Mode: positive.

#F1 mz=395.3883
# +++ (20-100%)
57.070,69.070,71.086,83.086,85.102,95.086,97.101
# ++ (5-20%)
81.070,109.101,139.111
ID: Fragments: 95.086 C7H11+, 85.102 C6H13+, 83.086 C6H11+, 71.086 C5H11+, 69.070 C5H9+, 57.070 C4H9+. The ion is C26H51O2+. Class: Fatty Acyls.

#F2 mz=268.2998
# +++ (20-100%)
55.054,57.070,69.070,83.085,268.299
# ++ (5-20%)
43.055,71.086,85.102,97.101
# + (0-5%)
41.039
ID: Assigned ions: 83.085 C6H11+, 69.070 C5H9+, 57.070 C4H9+, 55.054 C4H7+. The ion is C18H38N+. Class: Harmala alkaloids.

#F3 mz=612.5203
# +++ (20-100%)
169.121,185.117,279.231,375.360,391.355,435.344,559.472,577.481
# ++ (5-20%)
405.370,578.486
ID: Ion C36H70NO6+, likely [M+NH4]+ of C36H66O6; structure open.

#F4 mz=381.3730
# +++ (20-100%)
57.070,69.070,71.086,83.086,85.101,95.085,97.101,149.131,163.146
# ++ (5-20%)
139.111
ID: Ion C25H49O2+, likely [M+H]+ of C25H48O2; structure open.

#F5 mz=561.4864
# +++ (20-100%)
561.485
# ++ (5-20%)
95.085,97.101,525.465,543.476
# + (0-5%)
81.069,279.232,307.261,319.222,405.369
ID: The ion is C36H65O4+.

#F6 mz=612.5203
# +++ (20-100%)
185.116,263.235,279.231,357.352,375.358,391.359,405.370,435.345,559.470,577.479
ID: The ion is C36H70NO6+.

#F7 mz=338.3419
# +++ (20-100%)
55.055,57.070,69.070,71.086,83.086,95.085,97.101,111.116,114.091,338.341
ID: [M+H]+ of FA 22:1 amide, C22H43NO; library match, given at the level the spectrum supports.

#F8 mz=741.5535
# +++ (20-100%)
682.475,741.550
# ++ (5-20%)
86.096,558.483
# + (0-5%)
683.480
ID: Ion C39H79N2NaO7P+, likely [M+Na]+ of C39H79N2O7P; structure open.

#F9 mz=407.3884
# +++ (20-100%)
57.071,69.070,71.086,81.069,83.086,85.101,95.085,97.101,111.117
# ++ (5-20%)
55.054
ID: Assigned ions: 111.117 C8H15+, 97.101 C7H13+, 83.086 C6H11+, 71.086 C5H11+, 69.070 C5H9+, 57.071 C4H9+. The ion is C27H51O2+.

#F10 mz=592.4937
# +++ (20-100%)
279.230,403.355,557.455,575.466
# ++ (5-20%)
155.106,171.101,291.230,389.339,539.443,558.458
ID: Ion C36H66NO5+, likely [M+NH4]+ of C36H62O5; structure open.

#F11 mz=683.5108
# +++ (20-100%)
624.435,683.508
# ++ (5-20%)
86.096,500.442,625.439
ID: Ion C36H73N2NaO6P+, likely [M+Na]+ of C36H73N2O6P; structure open.

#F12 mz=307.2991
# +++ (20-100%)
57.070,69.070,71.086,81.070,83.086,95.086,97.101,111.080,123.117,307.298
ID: The ion is C21H39O+.

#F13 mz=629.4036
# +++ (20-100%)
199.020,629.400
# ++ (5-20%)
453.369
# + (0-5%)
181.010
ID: Ion C35H58NaO8+, likely [M+Na]+ of C35H58O8; structure open.
Possible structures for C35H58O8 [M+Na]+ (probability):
  Cc1c(C)c2c(c(C)c1OC1OC(C(=O)O)C(O)C(O)C1O)CCC(C)(CCCC(C)CCCC(C)CCCC(C)C)O2 (in silico): 0.14
  something else: 0.86

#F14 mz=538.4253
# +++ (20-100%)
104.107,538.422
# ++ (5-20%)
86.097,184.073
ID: The ion is C28H61NO6P+.

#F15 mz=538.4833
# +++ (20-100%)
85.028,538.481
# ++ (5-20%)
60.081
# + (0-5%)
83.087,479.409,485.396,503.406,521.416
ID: Fragments: 479.409 C30H55O4+, 85.028 C4H5O2+, 60.081 C3H10N+. acylcarnitine; CAR 26:1; C33H63NO4; [M+H]+. Double-bond position and branching are not determined.

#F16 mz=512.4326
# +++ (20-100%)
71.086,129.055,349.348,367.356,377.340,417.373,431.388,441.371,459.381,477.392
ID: Ion C30H58NO5+, likely [M+NH4]+ of C30H54O5; structure open.

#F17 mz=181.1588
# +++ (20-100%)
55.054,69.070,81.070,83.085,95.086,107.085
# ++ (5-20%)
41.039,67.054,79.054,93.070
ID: The ion is C12H21O+.

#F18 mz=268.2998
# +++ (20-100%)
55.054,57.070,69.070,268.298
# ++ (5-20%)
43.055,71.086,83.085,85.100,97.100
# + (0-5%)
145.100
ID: The ion is C18H38N+. Class: Harmala alkaloids.

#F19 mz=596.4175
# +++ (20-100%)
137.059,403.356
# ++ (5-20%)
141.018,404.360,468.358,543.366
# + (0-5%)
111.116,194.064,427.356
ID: Ion C33H58NO8+, likely [M+NH4]+ of C33H54O8; structure open.

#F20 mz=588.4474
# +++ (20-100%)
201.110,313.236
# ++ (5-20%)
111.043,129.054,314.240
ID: Main product ions: 313.236 C18H33O4+, 129.054 C6H9O3+. Ion C32H62NO8+, likely [M+NH4]+ of C32H58O8; structure open.

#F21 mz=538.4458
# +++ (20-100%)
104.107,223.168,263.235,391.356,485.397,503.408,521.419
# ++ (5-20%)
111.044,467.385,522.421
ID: Main product ions: 521.419 C32H57O5+, 503.408 C32H55O4+. Best ion formula, uncertain: C32H60NO5+.

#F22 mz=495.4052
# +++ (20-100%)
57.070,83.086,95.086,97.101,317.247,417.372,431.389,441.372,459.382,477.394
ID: Fragments: 477.394 C30H53O4+, 459.382 C30H51O3+, 441.372 C30H49O2+, 83.086 C6H11+. Best ion formula, uncertain: C30H55O5+.

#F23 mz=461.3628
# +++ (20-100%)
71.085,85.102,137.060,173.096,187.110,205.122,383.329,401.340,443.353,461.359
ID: The ion is C29H49O4+.

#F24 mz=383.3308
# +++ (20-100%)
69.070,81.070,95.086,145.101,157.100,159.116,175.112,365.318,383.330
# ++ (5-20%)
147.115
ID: Fragment formulas: 365.318 C27H41+, 175.112 C12H15O+, 159.116 C12H15+, 145.101 C11H13+, 95.086 C7H11+, 69.070 C5H9+. The ion is C27H43O+. Class: Steroids and steroid derivatives.

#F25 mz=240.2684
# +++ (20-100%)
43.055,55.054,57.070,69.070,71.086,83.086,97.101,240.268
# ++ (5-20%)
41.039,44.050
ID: Ion C16H34N+, likely [M+H]+ of C16H33N; structure open.
Possible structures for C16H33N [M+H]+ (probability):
  2-decyl-6-methylpiperidine, CCCCCCCCCCC1CCCC(C)N1: 0.36
  hexadec-7-en-1-amine, CCCCCCCCC=CCCCCCCN: 0.09
  something else: 0.55

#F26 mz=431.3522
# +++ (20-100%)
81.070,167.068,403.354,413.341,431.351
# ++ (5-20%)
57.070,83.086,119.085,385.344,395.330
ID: The ion is C28H47O3+.

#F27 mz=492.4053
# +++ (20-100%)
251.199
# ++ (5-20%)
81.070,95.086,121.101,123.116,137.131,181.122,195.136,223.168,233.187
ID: Assigned ions: 251.199 C16H27O2+, 123.116 C9H15+, 81.070 C6H9+. Ion C30H54NO4+, likely [M+NH4]+ of C30H50O4; structure open.

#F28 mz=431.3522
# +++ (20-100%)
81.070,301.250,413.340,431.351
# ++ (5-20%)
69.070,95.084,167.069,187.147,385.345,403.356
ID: The ion is C28H47O3+.

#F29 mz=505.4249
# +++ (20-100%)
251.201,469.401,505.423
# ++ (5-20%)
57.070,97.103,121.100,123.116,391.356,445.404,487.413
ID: The ion is C32H57O4+.

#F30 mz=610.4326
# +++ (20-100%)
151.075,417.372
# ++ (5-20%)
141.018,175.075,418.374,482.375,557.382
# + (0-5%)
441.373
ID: Ion C34H60NO8+, likely [M+NH4]+ of C34H56O8; structure open. Class: Prenol lipids.
Possible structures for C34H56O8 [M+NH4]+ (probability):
  Cc1c(OC2OC(C(=O)O)C(O)C(O)C2O)cc2c(c1C)OC(C)(CCCC(C)CCCC(C)CCCC(C)C)CC2 (in silico): 0.18
  Cc1cc(OC2OC(C(=O)O)C(O)C(O)C2O)c(C)c2c1OC(C)(CCCC(C)CCCC(C)CCCC(C)C)CC2 (in silico): 0.03
  something else: 0.79

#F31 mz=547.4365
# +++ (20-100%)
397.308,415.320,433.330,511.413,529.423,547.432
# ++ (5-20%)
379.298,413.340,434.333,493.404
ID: The ion is best explained as C34H59O5+.

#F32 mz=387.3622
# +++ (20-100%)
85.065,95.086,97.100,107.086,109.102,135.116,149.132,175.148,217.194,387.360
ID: The ion is C27H47O+. Class: Steroids and steroid derivatives.
Possible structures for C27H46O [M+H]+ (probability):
  Cholestan-3-One, CC(C)CCCC(C)C1CCC2C3CCC4CC(=O)CCC4(C)C3CCC12C: 0.20
  CC(C)CCCC(C)C1C(O)CC2C3CC=C4CCCCC4(C)C3CCC21C: 0.06
  CCCCCCCCC1CCC2C3CCC4CC(=O)CCC4(C)C3CCC12C: 0.06
  CC(C)CCCC(C)C1CCC2C3CCC4CCC(=O)CC4(C)C3CCC12C: 0.05
  CCCCCCC(C)C1CCC2C3CCC4CC(=O)CCC4(C)C3CCC12C: 0.04
  something else: 0.59

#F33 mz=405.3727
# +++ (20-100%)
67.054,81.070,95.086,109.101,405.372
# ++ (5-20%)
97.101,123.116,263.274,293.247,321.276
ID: The ion is C27H49O2+. Class: Fatty Acyls.

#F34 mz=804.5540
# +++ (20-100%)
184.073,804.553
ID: Lipid: PC 38:7 (C46H78NO8P, [M+H]+).

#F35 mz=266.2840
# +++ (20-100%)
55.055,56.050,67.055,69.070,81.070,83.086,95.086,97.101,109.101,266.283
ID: Main product ions: 95.086 C7H11+, 55.055 C4H7+. The ion is C18H36N+.

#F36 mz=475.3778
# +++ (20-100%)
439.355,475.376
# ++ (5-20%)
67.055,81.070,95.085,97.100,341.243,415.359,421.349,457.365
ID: The ion is C30H51O4+.

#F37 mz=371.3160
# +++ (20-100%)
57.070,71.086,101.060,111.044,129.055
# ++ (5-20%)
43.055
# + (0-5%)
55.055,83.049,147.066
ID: Level 2: Di(2-ethylhexyl) adipate | C22H42O4 | [M+H]+ | CCCCC(CC)COC(=O)CCCCC(=O)OCC(CC)CCCC. Belongs to Lipids and lipid-like molecules > Fatty Acyls.

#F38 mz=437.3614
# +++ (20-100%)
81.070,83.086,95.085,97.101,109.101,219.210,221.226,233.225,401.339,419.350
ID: Fragments: 401.339 C27H45O2+, 233.225 C17H29+, 221.226 C16H29+, 81.070 C6H9+. The ion is C27H49O4+.

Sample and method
Source: Homo sapiens
Instrument: 6545 Q-TOF LC/MS
Study: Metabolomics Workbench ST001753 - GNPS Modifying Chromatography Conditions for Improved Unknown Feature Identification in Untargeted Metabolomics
